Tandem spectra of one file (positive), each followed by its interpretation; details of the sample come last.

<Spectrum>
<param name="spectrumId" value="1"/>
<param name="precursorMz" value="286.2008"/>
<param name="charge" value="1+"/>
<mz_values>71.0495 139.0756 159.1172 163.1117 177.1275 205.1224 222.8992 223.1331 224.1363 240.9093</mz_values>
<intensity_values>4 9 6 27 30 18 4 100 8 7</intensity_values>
<assignment>"" "C8H11O2+" "C12H15+" "" "C12H17O+" "C13H17O2+ (loss of C2H11NO2)" "" "C13H19O3+ (loss of C2H9NO)" "" ""</assignment>
</Spectrum>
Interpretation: C15H28NO4+; most likely C15H24O4 as [M+NH4]+. No structure assigned. Estimated probability 0.95. RT = 168 s

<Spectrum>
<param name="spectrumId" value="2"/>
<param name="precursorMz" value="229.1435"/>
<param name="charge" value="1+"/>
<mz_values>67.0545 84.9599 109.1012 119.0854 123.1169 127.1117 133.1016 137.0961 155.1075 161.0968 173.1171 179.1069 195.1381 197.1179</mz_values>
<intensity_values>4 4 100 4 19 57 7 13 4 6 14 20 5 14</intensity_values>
<assignment>"" "" "C8H13+" "C9H11+" "C9H15+" "C8H15O+" "C10H13+ (loss of C2H8O4)" "C9H13O+ (loss of C3H8O3)" "" "C11H13O+ (loss of CH8O3)" "C9H17O3+ (loss of C3H4O)" "C11H15O2+ (loss of CH6O2)" "" "C11H17O3+ (loss of CH4O)"</assignment>
</Spectrum>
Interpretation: C12H21O4+; most likely C12H20O4 as [M+H]+. No structure assigned. Likely class: Keto acids and derivatives. Estimated probability 0.99. RT = 168 s

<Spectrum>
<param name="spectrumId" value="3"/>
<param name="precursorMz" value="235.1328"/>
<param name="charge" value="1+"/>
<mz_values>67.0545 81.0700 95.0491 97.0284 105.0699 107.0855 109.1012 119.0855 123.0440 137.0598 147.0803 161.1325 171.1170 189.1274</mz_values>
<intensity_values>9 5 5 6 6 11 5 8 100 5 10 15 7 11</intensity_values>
<assignment>"C5H7+" "C6H9+" "C6H7O+" "C5H5O2+" "C8H9+" "C8H11+" "C8H13+" "C9H11+" "C7H7O2+" "C8H9O2+ (loss of C6H10O)" "C10H11O+ (loss of C4H8O2)" "C12H17+ (loss of C2H2O3)" "C13H15+ (loss of CH2O2 + H2O)" "C13H17O+ (loss of CH2O2)"</assignment>
</Spectrum>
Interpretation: The ion is C14H19O3+. Estimated probability 1.00. RT = 170 s

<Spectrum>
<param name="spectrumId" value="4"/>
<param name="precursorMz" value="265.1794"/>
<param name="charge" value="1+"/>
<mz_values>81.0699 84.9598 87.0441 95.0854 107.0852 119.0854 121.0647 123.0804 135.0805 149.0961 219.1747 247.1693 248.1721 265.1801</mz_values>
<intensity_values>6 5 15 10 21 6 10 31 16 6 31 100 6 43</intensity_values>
<assignment>"C6H9+" "" "C4H7O2+" "C7H11+" "C8H11+" "C9H11+" "C8H9O+" "C8H11O+" "C9H11O+" "C10H13O+" "C15H23O+ (loss of CH2O2)" "C16H23O2+ (loss of H2O)" "" "C16H25O3+ (precursor)"</assignment>
</Spectrum>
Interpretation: The ion is C16H25O3+. Estimated probability 0.99. RT = 171 s

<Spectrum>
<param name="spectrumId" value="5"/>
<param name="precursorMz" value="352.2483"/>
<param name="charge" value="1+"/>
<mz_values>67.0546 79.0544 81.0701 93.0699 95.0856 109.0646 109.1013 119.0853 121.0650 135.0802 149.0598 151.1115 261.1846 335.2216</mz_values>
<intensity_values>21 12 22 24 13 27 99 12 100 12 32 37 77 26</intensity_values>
<assignment>"C5H7+" "C6H7+" "C6H9+" "C7H9+" "C7H11+" "C7H9O+" "C8H13+" "C9H11+" "C8H9O+" "C9H11O+" "C9H9O2+" "C10H15O+" "C17H25O2+ (loss of C3H9NO2)" "C20H31O4+ (loss of NH3)"</assignment>
</Spectrum>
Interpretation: C20H34NO4+; most likely C20H30O4 as [M+NH4]+. No structure assigned. Estimated probability 0.93. RT = 171 s

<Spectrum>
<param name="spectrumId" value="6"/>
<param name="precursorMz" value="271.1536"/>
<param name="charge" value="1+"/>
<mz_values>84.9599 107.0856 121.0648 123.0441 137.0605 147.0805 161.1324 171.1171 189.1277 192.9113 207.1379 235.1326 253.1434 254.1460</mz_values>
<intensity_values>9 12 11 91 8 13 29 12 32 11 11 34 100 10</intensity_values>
<assignment>"" "C8H11+" "C8H9O+" "C7H7O2+" "C8H9O2+" "C10H11O+" "C12H17+" "C13H15+" "C13H17O+ (loss of CH6O4)" "" "C13H19O2+ (loss of CH2O2 + H2O)" "C14H19O3+ (loss of 2 H2O)" "C14H21O4+ (loss of H2O)" ""</assignment>
</Spectrum>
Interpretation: The ion is C14H23O5+. Estimated probability 1.00. RT = 171 s

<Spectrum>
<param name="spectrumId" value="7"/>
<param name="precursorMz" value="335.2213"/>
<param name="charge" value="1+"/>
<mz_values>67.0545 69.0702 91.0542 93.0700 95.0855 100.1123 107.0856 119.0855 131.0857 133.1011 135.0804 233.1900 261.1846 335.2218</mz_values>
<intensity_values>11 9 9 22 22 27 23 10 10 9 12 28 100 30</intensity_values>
<assignment>"C5H7+" "C5H9+" "C7H7+" "C7H9+" "C7H11+" "" "C8H11+" "C9H11+" "C10H11+" "C10H13+" "C9H11O+" "C16H25O+" "C17H25O2+ (loss of C3H6O2)" "C20H31O4+ (precursor)"</assignment>
</Spectrum>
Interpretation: The ion is C20H31O4+. Estimated probability 0.99. RT = 172 s

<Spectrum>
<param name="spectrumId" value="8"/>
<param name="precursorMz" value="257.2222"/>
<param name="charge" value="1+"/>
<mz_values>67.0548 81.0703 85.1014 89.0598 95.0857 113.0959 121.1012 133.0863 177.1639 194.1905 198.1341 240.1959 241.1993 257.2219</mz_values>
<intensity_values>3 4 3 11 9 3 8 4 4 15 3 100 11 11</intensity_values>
<assignment>"" "C6H9+" "" "" "C7H11+" "" "C9H13+" "" "" "C13H24N+ (loss of CH5NO2)" "" "C14H26NO2+ (loss of NH3)" "" "C14H29N2O2+ (precursor)"</assignment>
</Spectrum>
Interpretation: Best ion formula, uncertain: C14H29N2O2+. Estimated probability 0.90. RT = 173 s

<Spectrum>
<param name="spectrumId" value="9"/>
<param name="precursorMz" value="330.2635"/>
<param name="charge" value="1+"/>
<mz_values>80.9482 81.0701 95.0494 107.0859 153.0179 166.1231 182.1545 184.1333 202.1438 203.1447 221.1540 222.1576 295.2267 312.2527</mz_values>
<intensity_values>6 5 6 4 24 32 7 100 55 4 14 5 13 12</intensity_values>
<assignment>"" "C6H9+" "C6H7O+" "C8H11+" "" "C10H16NO+" "C11H20NO+" "C10H18NO2+" "C10H20NO3+" "" "" "" "C18H31O3+ (loss of H2O + NH3)" "C18H34NO3+ (loss of H2O)"</assignment>
</Spectrum>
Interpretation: C18H36NO4+; most likely C18H35NO4 as [M+H]+. No structure assigned. Estimated probability 0.84. RT = 174 s

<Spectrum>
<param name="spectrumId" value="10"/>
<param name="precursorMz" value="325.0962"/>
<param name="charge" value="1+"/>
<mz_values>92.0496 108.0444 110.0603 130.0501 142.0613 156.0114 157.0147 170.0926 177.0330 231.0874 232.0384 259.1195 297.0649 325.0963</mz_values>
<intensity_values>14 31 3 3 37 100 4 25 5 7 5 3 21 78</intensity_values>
<assignment>"C6H6N+" "C6H6NO+" "C6H8NO+" "" "C5H8N3O2+" "C6H6NO2S+" "" "C7H12N3O2+" "" "" "" "" "" "C13H17N4O4S+ (precursor)"</assignment>
</Spectrum>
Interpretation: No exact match. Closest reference: sulfacytine, CCn1ccc(NS(=O)(=O)c2ccc(N)cc2)nc1=O ([M+H]+ 295.0859), shifted by +30.0106 (+CH2O). Likely C13H16N4O4S, observed as [M+H]+. Treat the relationship as a lead only. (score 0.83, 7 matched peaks). RT = 174 s

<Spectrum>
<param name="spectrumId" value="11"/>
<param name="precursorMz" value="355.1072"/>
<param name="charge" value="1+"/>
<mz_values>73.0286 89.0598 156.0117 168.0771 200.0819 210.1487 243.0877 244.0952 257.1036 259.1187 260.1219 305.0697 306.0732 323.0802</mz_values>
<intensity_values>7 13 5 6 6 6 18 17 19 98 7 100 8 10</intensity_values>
<assignment>"C3H5O2+" "C4H9O2+" "C6H6NO2S+" "C7H10N3O2+" "C11H10N3O+" "" "C12H11N4O2+" "C12H12N4O2+•" "C13H13N4O2+ (loss of CH6O3S)" "C13H15N4O2+ (loss of CH4O3S)" "" "C13H13N4O3S+ (loss of CH6O2)" "" "C13H15N4O4S+ (loss of CH4O)"</assignment>
</Spectrum>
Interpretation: C14H19N4O5S+; most likely C14H18N4O5S as [M+H]+. No structure assigned. Estimated probability 0.96. RT = 176 s

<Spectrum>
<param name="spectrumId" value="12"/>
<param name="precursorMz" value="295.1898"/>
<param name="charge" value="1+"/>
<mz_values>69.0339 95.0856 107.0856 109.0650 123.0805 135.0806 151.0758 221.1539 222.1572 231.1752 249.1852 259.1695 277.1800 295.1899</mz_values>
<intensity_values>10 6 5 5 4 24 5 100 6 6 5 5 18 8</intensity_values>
<assignment>"C4H5O+" "C7H11+" "C8H11+" "C7H9O+" "C8H11O+" "C9H11O+" "C9H11O2+" "C14H21O2+ (loss of C3H6O2)" "" "C16H23O+ (loss of CH2O2 + H2O)" "C16H25O2+ (loss of CH2O2)" "C17H23O2+ (loss of 2 H2O)" "C17H25O3+ (loss of H2O)" "C17H27O4+ (precursor)"</assignment>
</Spectrum>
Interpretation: C17H27O4+; most likely C17H26O4 as [M+H]+. No structure assigned. Estimated probability 0.82. RT = 176 s

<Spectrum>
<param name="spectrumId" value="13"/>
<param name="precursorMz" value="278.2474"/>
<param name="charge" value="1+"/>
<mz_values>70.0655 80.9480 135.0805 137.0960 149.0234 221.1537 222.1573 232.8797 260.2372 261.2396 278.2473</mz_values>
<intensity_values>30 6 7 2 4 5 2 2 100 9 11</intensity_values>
<assignment>"C4H8N+" "" "C9H11O+" "" "" "" "" "" "C18H30N+ (loss of H2O)" "" "C18H32NO+ (precursor)"</assignment>
</Spectrum>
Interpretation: C18H32NO+; most likely C18H31NO as [M+H]+. No structure assigned. Estimated probability 0.94. RT = 177 s.
Candidates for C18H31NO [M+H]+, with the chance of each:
- Lepadin B, CCCCC=CC=CC1CCCC2NC(C)C(O)CC12 (21%)
- CC(C=C1CN2CCCC2C(C)(O)C1)C1CCCCC1 (7%)
- CCC=CC1C=CC2CCCC2C1CCC(O)C(C)N (7%)
- none of these (65%)

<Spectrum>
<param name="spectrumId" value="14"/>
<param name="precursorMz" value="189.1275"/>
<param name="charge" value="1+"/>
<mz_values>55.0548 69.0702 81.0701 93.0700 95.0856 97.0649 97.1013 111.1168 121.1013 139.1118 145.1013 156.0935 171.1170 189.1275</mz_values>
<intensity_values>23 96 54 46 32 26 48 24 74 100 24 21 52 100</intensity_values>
<assignment>"C4H7+" "C5H9+" "C6H9+" "C7H9+ (loss of C6H8O)" "C7H11+ (loss of C6H6O)" "C6H9O+ (loss of C7H8)" "C7H13+ (loss of C6H4O)" "" "C9H13+ (loss of C4H4O)" "C9H15O+ (loss of C4H2)" "C11H13+ (loss of C2H4O)" "C12H12+•" "C13H15+ (loss of H2O)" "C13H17O+ (precursor)"</assignment>
</Spectrum>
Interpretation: The ion is C13H17O+. Estimated probability 0.99. RT = 180 s

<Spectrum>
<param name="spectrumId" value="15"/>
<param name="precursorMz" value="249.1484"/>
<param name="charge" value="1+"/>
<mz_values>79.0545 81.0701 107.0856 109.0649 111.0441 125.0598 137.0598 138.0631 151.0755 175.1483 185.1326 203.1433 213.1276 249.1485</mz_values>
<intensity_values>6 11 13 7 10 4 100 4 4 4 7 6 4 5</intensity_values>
<assignment>"C6H7+" "C6H9+" "C8H11+" "C7H9O+" "C6H7O2+" "C7H9O2+" "C8H9O2+" "" "" "C13H19+ (loss of C2H2O3)" "C14H17+ (loss of CH2O2 + H2O)" "C14H19O+ (loss of CH2O2)" "C15H17O+ (loss of 2 H2O)" "C15H21O3+ (precursor)"</assignment>
</Spectrum>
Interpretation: The ion is C15H21O3+. Estimated probability 1.00. RT = 181 s

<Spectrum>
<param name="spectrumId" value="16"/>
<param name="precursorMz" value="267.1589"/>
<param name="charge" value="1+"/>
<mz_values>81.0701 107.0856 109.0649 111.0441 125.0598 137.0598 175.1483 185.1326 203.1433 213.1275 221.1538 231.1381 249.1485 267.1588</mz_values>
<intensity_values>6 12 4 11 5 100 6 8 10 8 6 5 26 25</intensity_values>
<assignment>"C6H9+" "C8H11+" "" "C6H7O2+" "C7H9O2+" "C8H9O2+" "C13H19+ (loss of C2H4O4)" "C14H17+ (loss of CH6O4)" "C14H19O+ (loss of CH2O2 + H2O)" "C15H17O+ (loss of 3 H2O)" "C14H21O2+ (loss of CH2O2)" "C15H19O2+ (loss of 2 H2O)" "C15H21O3+ (loss of H2O)" "C15H23O4+ (precursor)"</assignment>
</Spectrum>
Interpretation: The ion is C15H23O4+. Estimated probability 1.00. RT = 181 s

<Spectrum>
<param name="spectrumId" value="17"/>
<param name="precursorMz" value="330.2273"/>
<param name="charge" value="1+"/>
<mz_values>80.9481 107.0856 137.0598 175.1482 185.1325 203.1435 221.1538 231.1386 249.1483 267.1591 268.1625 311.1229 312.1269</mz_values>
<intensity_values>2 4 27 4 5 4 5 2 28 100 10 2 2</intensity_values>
<assignment>"" "C8H11+" "C8H9O2+" "" "C14H17+" "C14H19O+" "C14H21O2+" "" "C15H21O3+ (loss of C2H11NO2)" "C15H23O4+ (loss of C2H9NO)" "" "" ""</assignment>
</Spectrum>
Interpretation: C17H32NO5+; most likely C17H28O5 as [M+NH4]+. No structure assigned. Estimated probability 0.96. RT = 181 s.
Candidates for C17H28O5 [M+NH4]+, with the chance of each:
- methyl 9-(2-methoxy-3,4-dimethyl-5-oxofuran-2-yl)nonanoate, COC(=O)CCCCCCCCC1(OC)OC(=O)C(C)=C1C (26%)
- dimethyl 2-(2-oxocyclododecyl)propanedioate, COC(=O)C(C(=O)OC)C1CCCCCCCCCCC1=O (8%)
- none of these (66%)

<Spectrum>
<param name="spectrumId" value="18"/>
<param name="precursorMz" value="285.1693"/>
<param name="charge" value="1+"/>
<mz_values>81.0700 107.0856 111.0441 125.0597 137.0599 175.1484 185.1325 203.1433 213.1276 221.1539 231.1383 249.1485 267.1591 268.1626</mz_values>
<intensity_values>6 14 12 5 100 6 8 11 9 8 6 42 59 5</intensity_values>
<assignment>"C6H9+" "C8H11+" "C6H7O2+" "C7H9O2+" "C8H9O2+" "C13H19+" "C14H17+" "C14H19O+ (loss of CH6O4)" "C15H17O+ (loss of H8O4)" "C14H21O2+ (loss of CH2O2 + H2O)" "C15H19O2+ (loss of 3 H2O)" "C15H21O3+ (loss of 2 H2O)" "C15H23O4+ (loss of H2O)" ""</assignment>
</Spectrum>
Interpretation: The ion is C15H25O5+. Estimated probability 1.00. RT = 182 s

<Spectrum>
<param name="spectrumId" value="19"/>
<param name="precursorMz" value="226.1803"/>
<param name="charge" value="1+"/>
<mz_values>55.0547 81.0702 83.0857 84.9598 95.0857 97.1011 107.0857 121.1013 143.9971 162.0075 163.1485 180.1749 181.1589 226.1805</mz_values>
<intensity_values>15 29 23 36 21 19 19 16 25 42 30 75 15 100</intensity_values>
<assignment>"C4H7+" "C6H9+" "C6H11+" "" "C7H11+" "C7H13+" "C8H11+" "C9H13+" "" "" "C12H19+ (loss of CH5NO2)" "C12H22N+ (loss of CH2O2)" "C12H21O+ (loss of CH3NO)" "C13H24NO2+ (precursor)"</assignment>
</Spectrum>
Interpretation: The ion is C13H24NO2+. Estimated probability 1.00. RT = 182 s

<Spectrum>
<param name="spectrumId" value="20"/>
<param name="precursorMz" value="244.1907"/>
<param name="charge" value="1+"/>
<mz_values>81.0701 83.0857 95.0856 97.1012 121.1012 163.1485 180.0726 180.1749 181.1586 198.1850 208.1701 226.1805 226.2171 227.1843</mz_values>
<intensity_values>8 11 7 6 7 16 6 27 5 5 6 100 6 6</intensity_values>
<assignment>"C6H9+" "C6H11+" "C7H11+" "C7H13+" "C9H13+" "C12H19+ (loss of CH7NO3)" "" "C12H22N+ (loss of CH2O2 + H2O)" "C12H21O+ (loss of CH5NO2)" "C12H24NO+ (loss of CH2O2)" "C13H22NO+ (loss of 2 H2O)" "C13H24NO2+ (loss of H2O)" "" ""</assignment>
</Spectrum>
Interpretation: C13H26NO3+; most likely C13H25NO3 as [M+H]+. No structure assigned. Estimated probability 0.97. RT = 182 s.
Candidates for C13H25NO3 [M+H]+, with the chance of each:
- 13-amino-13-oxotridecanoic acid, NC(=O)CCCCCCCCCCCC(=O)O (in silico) (21%)
- none of these (79%)

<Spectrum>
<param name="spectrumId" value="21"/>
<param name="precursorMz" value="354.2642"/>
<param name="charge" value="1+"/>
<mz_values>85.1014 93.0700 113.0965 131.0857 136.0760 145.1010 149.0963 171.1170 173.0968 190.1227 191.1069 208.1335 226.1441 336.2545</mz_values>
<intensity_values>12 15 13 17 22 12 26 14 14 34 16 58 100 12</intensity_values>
<assignment>"C6H13+" "C7H9+" "C7H13O+" "C10H11+" "C8H10NO+" "C11H13+" "C10H13O+" "C13H15+" "C12H13O+" "C12H16NO+" "C12H15O2+" "C12H18NO2+" "C12H20NO3+" "C20H34NO3+ (loss of H2O)"</assignment>
</Spectrum>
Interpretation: The ion is C20H36NO4+. Estimated probability 1.00. RT = 182 s

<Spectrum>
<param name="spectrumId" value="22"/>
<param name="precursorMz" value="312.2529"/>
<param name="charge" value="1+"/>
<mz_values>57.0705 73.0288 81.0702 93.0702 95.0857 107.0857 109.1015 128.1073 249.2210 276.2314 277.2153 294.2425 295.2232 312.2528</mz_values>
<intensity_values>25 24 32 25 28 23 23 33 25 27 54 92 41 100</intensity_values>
<assignment>"C4H9+" "C3H5O2+" "C6H9+" "C7H9+" "C7H11+" "C8H11+" "C8H13+" "" "C17H29O+ (loss of CH5NO2)" "C18H30NO+ (loss of 2 H2O)" "C18H29O2+ (loss of H2O + NH3)" "C18H32NO2+ (loss of H2O)" "" "C18H34NO3+ (precursor)"</assignment>
</Spectrum>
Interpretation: The ion is C18H34NO3+. Estimated probability 1.00. RT = 183 s

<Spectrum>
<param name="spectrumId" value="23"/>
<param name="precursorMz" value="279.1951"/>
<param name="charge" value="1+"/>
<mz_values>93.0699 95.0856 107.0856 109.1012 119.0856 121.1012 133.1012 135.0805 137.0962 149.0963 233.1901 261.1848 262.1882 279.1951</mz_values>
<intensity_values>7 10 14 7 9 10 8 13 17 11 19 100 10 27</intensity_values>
<assignment>"C7H9+" "C7H11+" "C8H11+" "C8H13+" "C9H11+" "C9H13+" "C10H13+" "C9H11O+" "C9H13O+" "C10H13O+" "C16H25O+ (loss of CH2O2)" "C17H25O2+ (loss of H2O)" "" "C17H27O3+ (precursor)"</assignment>
</Spectrum>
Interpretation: The ion is C17H27O3+. Estimated probability 1.00. RT = 184 s

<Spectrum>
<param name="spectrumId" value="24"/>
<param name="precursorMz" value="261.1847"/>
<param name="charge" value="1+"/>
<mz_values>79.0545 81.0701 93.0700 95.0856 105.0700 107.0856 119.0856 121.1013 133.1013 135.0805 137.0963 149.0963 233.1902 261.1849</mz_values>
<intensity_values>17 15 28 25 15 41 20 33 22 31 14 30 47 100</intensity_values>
<assignment>"C6H7+" "C6H9+" "C7H9+" "C7H11+" "C8H9+" "C8H11+" "C9H11+" "C9H13+" "C10H13+" "C9H11O+" "C9H13O+" "C10H13O+" "C16H25O+ (loss of CO)" "C17H25O2+ (precursor)"</assignment>
</Spectrum>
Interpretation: The ion is C17H25O2+. Possibly formed in the source. Estimated probability 1.00. May be an in-source fragment of scan 23. RT = 184 s

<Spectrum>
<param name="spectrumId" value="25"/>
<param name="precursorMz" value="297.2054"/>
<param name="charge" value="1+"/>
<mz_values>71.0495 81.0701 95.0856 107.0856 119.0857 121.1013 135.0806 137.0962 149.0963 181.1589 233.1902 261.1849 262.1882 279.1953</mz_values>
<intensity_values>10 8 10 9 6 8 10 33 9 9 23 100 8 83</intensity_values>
<assignment>"" "C6H9+" "C7H11+" "C8H11+" "C9H11+" "C9H13+" "C9H11O+" "C9H13O+" "C10H13O+" "" "" "C17H25O2+ (loss of 2 H2O)" "" "C17H27O3+ (loss of H2O)"</assignment>
</Spectrum>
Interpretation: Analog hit: FA 18:2;O3 | [M+H-H2O]+ | delta -14.0157 | -CH2. That gives C17H29O4+. The link is tentative. RT = 185 s

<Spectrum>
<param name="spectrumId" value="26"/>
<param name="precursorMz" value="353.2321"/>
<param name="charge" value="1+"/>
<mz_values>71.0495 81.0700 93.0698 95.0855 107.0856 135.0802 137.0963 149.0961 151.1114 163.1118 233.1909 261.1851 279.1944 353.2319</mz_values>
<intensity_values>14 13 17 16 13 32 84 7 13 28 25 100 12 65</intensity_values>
<assignment>"C4H7O+" "C6H9+" "C7H9+" "C7H11+" "C8H11+" "C9H11O+" "C9H13O+" "C10H13O+" "C10H15O+" "C11H15O+" "C16H25O+" "C17H25O2+ (loss of C3H8O3)" "C17H27O3+ (loss of C3H6O2)" "C20H33O5+ (precursor)"</assignment>
</Spectrum>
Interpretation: The ion is C20H33O5+. Estimated probability 1.00. RT = 186 s

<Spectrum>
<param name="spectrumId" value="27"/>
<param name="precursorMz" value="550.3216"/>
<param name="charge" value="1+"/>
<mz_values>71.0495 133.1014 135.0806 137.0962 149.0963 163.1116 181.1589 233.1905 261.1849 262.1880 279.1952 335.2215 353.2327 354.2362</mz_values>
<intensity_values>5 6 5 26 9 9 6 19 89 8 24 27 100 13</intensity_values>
<assignment>"C4H7O+" "C10H13+" "C9H11O+" "C9H13O+" "C10H13O+" "C11H15O+" "C12H21O+" "C16H25O+" "C17H25O2+" "" "C17H27O3+" "" "C20H33O5+" ""</assignment>
</Spectrum>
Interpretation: C26H48NO11+; most likely C26H44O11 as [M+NH4]+. No structure assigned. Estimated probability 0.96. RT = 187 s

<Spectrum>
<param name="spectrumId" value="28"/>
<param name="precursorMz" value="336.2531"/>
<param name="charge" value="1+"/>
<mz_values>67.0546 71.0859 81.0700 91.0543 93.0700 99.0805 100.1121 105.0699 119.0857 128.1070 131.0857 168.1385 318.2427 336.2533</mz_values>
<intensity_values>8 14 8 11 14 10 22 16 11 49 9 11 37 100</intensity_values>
<assignment>"C5H7+" "C5H11+" "C6H9+" "C7H7+" "C7H9+" "C6H11O+" "C6H14N+" "C8H9+" "C9H11+" "C7H14NO+" "C10H11+" "C10H18NO+" "C20H32NO2+ (loss of H2O)" "C20H34NO3+ (precursor)"</assignment>
</Spectrum>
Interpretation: C20H34NO3+; most likely C20H33NO3 as [M+H]+. No structure assigned. Estimated probability 0.81. RT = 189 s

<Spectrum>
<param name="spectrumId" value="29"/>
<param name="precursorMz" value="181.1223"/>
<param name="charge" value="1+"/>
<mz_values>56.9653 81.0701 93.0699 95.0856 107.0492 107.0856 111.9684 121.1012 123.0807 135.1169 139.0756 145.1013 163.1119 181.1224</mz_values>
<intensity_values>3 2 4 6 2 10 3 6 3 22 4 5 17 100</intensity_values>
<assignment>"" "C6H9+" "C7H9+ (loss of C4H8O2)" "C7H11+ (loss of C4H6O2)" "C7H7O+ (loss of C4H10O)" "C8H11+ (loss of C3H6O2)" "" "C9H13+ (loss of C2H4O2)" "C8H11O+ (loss of C3H6O)" "C10H15+ (loss of CH2O2)" "C8H11O2+ (loss of C3H6)" "C11H13+ (loss of 2 H2O)" "C11H15O+ (loss of H2O)" "C11H17O2+ (precursor)"</assignment>
</Spectrum>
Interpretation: Dihydroactinidiolide, C11H16O2, [M+H]+, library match (level 2). SMILES CC1(C)CCCC2(C)OC(=O)C=C12 No standard was run, so an isomer is possible. RT = 190 s

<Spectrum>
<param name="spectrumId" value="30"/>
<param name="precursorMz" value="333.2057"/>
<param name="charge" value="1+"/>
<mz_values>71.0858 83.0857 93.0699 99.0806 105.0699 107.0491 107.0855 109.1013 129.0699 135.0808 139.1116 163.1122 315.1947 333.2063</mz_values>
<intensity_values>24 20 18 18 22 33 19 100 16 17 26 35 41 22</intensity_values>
<assignment>"C5H11+" "C6H11+" "C7H9+" "C6H11O+" "C8H9+" "C7H7O+" "C8H11+" "C8H13+" "C10H9+" "C9H11O+" "C9H15O+" "C11H15O+" "C20H27O3+ (loss of H2O)" "C20H29O4+ (precursor)"</assignment>
</Spectrum>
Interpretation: The ion is C20H29O4+. Estimated probability 1.00. RT = 190 s

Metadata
Source given for the study: environmental samples
Mass spectrometer: Q Exactive
Preparation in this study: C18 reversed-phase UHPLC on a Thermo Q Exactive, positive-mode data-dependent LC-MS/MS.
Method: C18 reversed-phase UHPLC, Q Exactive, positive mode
Project: EMP 500 Metabolomics
